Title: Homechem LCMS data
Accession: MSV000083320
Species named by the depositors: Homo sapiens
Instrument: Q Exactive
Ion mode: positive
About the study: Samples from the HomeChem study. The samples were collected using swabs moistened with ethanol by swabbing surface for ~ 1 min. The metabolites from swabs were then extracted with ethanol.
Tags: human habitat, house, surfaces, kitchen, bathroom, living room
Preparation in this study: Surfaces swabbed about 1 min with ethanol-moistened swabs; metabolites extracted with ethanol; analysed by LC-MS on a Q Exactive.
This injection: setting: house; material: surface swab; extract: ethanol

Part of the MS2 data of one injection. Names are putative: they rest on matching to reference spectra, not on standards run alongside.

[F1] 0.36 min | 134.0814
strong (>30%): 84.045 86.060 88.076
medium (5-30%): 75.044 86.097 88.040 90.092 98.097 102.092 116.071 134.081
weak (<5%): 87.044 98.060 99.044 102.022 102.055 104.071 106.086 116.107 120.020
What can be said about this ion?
Fragments: 88.076 C4H10NO+, 86.060 C4H8NO+. Ion C5H12NO3+, likely [M+H]+ of C5H11NO3; structure open.

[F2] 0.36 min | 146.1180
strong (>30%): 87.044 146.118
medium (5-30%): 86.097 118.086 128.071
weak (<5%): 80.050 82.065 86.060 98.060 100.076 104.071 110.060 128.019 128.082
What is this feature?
Composition C7H16NO2+; not identified further. Class: Carboxylic acids and derivatives.

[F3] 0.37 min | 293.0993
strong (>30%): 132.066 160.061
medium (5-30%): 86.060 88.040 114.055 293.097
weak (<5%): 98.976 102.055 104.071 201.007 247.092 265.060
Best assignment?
Fragment formulas: 160.061 C6H10NO4+, 132.066 C5H10NO3+. Putatively EDTA (C10H16N2O8, [M+H]+): O=C(O)CN(CCN(CC(=O)O)CC(=O)O)CC(=O)O. Compound class: Carboxylic acids and derivatives.

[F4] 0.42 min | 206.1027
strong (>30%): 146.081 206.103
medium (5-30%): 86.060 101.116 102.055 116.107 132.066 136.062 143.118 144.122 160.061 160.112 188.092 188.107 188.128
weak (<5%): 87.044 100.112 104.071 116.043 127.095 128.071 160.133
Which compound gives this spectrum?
Main product ions: 160.061 C6H10NO4+, 146.081 C6H12NO3+, 132.066 C5H10NO3+, 116.107 C6H14NO+, 102.055 C4H8NO2+, 86.060 C4H8NO+. Ion C8H16NO5+, likely [M+H]+ of C8H15NO5; structure open. Class: Carboxylic acids and derivatives.

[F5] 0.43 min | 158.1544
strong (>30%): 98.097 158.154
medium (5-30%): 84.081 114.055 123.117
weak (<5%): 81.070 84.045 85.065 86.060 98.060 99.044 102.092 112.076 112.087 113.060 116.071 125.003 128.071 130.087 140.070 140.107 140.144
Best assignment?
Fragments: 123.117 C9H15+, 98.097 C6H12N+, 84.081 C5H10N+. Ion C9H20NO+, likely [M+H]+ of C9H19NO; structure open.
